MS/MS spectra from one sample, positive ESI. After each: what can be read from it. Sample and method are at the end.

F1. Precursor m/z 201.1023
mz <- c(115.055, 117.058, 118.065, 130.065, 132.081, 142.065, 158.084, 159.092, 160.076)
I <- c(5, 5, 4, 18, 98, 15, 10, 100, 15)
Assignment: Ion formula C12H13N2O+; adduct and structure open. Possibly formed in the source. Estimated probability 0.99. RT = 7.7 min.
Annotated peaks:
- 115.055 = C9H7+ (loss of C3H6N2O)
- 118.065 = C8H8N+ (loss of C4H5NO)
- 130.065 = C9H8N+ (loss of C3H5NO)
- 132.081 = C9H10N+ (loss of C3H3NO)
- 142.065 = C10H8N+ (loss of C2H5NO)
- 158.084 = C10H10N2+•
- 159.092 = C10H11N2+ (loss of C2H2O)
- 160.076 = C10H10NO+ (loss of C2H3N)

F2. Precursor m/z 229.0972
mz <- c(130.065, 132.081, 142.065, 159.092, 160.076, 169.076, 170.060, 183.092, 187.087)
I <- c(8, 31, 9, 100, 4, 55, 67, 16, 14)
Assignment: Level 2: N-Acetyltryptophan | C13H14N2O3 | [M+H-H2O]+ | CC(O)=NC(Cc1c[nH]c2ccccc12)C(=O)O. RT = 7.7 min.
Annotated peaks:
- 130.065 = C9H8N+ indolylmethyl (quinolinium)
- 132.081 = C9H10N+ (*Cc1c[nH]c2ccccc12)
- 142.065 = C10H8N+ (loss of C3H5NO2)
- 159.092 = C10H11N2+ tryptophan immonium
- 169.076 = C11H9N2+ (loss of C2H4O2)
- 170.060 = C11H8NO+ (loss of C2H5NO)
- 183.092 = C12H11N2+ (loss of CH2O2)
- 187.087 = C11H11N2O+ (loss of C2H2O)

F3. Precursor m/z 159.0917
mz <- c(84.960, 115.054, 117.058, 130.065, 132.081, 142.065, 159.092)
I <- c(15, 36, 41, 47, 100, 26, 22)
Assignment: Ion formula C10H11N2+; adduct and structure open. Estimated probability 1.00. Co-elutes with F1, which gives this ion as a fragment: possibly formed in the source. RT = 7.7 min.
Annotated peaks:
- 115.054 = C9H7+ (loss of CH4N2)
- 117.058 = C8H7N+•
- 130.065 = C9H8N+ (loss of CH3N)
- 132.081 = C9H10N+ (loss of HCN)
- 142.065 = C10H8N+ (loss of NH3)
- 159.092 = precursor

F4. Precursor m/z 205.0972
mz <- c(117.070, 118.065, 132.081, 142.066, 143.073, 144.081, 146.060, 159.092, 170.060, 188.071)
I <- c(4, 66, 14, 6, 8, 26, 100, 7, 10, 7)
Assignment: Ion formula C11H13N2O2+; adduct and structure open. Likely class: Indoles and derivatives. Estimated probability 1.00. RT = 7.7 min.
Annotated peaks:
- 117.070 = C9H9+ (loss of C2H4N2O2)
- 118.065 = C8H8N+ (loss of C3H5NO2)
- 132.081 = C9H10N+ (loss of C2H3NO2)
- 142.066 = C10H8N+ (loss of CH5NO2)
- 144.081 = C10H10N+ (loss of CH3NO2)
- 146.060 = C9H8NO+ (loss of C2H5NO)
- 159.092 = C10H11N2+ (loss of CH2O2)
- 170.060 = C11H8NO+ (loss of H2O + NH3)
- 188.071 = C11H10NO2+ (loss of NH3)

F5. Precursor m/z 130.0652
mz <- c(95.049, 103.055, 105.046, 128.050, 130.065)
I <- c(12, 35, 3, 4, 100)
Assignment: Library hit: Quinoline; C9H7N; [M+H]+; c1ccc2ncccc2c1. Ambiguous: Isoquinoline (c1ccc2cnccc2c1) fits too. Possibly an in-source product of F1. RT = 7.7 min.
Annotated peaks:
- 103.055 = C8H7+ (loss of HCN)
- 130.065 = precursor

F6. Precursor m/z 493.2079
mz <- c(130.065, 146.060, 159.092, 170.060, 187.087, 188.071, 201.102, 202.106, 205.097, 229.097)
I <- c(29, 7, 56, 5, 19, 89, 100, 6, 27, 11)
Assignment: Ion formula C26H29N4O6+; adduct and structure open. Estimated probability 0.98. RT = 7.7 min.
Ranked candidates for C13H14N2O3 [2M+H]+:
- N-Acetyltryptophan, CC(=O)NC(Cc1c[nH]c2ccccc12)C(=O)O (0.30)
- not listed (0.70)
Annotated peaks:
- 130.065 = C9H8N+
- 146.060 = C9H8NO+
- 159.092 = C10H11N2+
- 170.060 = C11H8NO+
- 187.087 = C11H11N2O+
- 188.071 = C11H10NO2+
- 201.102 = C12H13N2O+
- 205.097 = C11H13N2O2+
- 229.097 = C13H13N2O2+

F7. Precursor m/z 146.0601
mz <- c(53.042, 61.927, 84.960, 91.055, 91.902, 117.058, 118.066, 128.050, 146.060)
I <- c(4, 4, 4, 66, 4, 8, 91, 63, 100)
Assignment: Ion formula C9H8NO+; adduct and structure open. Possibly formed in the source. Estimated probability 1.00. RT = 7.7 min.
Annotated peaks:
- 91.055 = C7H7+ (loss of C2HNO)
- 118.066 = C8H8N+ (loss of CO)
- 128.050 = C9H6N+ (loss of H2O)
- 146.060 = precursor

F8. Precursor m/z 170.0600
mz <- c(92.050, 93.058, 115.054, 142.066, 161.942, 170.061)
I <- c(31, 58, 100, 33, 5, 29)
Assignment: Ion formula C11H8NO+; adduct and structure open. Possibly formed in the source. Estimated probability 1.00. RT = 7.7 min.
Annotated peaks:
- 115.054 = C9H7+ (loss of C2HNO)
- 142.066 = C10H8N+ (loss of CO)
- 170.061 = precursor

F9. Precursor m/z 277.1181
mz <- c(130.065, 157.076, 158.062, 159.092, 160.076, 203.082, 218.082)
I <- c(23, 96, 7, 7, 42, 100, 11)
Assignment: Likely formula C14H16N2O4 ([M+H]+, ion C14H17N2O4+). Estimated probability 0.77. RT = 7.7 min.
Ranked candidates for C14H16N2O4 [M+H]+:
- CC(=O)N(CCc1c[nH]c2ccc(O)cc12)C(=O)CO (in silico) (0.07)
- CCC(=O)NC(Cc1c[nH]c2ccc(O)cc12)C(=O)O (in silico) (0.03)
- not listed (0.90)
Annotated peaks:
- 130.065 = C9H8N+
- 157.076 = C10H9N2+
- 159.092 = C10H11N2+
- 160.076 = C10H10NO+
- 203.082 = C11H11N2O2+ (loss of C3H6O2)
- 218.082 = C12H12NO3+ (loss of C2H5NO)

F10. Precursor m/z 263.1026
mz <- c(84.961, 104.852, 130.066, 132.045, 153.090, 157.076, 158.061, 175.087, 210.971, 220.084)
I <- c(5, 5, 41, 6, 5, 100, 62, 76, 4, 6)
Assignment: Likely formula C13H14N2O4 ([M+H]+, ion C13H15N2O4+). Estimated probability 0.94. RT = 7.7 min.
Ranked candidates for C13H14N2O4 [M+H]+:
- CC(=O)N1C(C(=O)O)CC2(O)c3ccccc3NC12 (0.22)
- 2-acetamido-3-(2-oxo-1,3-dihydroindol-3-yl)propanoic acid, CC(=O)NC(CC1C(=O)Nc2ccccc21)C(=O)O (0.16)
- not listed (0.62)
Annotated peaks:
- 130.066 = C9H8N+
- 132.045 = C8H6NO+
- 153.090 = C9H13O2+
- 157.076 = C10H9N2+
- 158.061 = C10H8NO+
- 175.087 = C10H11N2O+ (loss of C3H4O3)

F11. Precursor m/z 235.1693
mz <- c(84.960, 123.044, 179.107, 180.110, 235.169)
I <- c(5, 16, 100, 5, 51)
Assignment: C15H22O2, seen as [M+H]+; assigned to 3,5-Ditert-butyl-4-hydroxybenzaldehyde, CC(C)(C)c1cc(C=O)cc(C(C)(C)C)c1O. Estimated probability 0.91. RT = 10.1 min.
Ranked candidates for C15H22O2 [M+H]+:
- 3,5-Ditert-butyl-4-hydroxybenzaldehyde, CC(C)(C)c1cc(C=O)cc(C(C)(C)C)c1O (0.91)
- 3,5-Di-tert-butylsalicylaldehyde, CC(C)(C)c1cc(C=O)c(O)c(C(C)(C)C)c1 (0.05)
- not listed (0.04)
Annotated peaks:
- 123.044 = C7H7O2+
- 179.107 = C11H15O2+ (*c1cc(C=O)cc(C(C)(C)C)c1O)
- 235.169 = precursor

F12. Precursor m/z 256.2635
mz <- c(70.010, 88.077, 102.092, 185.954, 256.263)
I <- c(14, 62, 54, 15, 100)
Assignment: Likely formula C16H33NO ([M+H]+, ion C16H34NO+). Estimated probability 0.95. RT = 11.5 min.
Annotated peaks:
- 88.077 = C4H10NO+
- 102.092 = C5H12NO+
- 256.263 = precursor

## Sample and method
Instrument: Thermo Fusion
Material: metabolite standards
Run type: standard
Project: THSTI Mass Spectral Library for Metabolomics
Tags: metabolomics, standards
MassIVE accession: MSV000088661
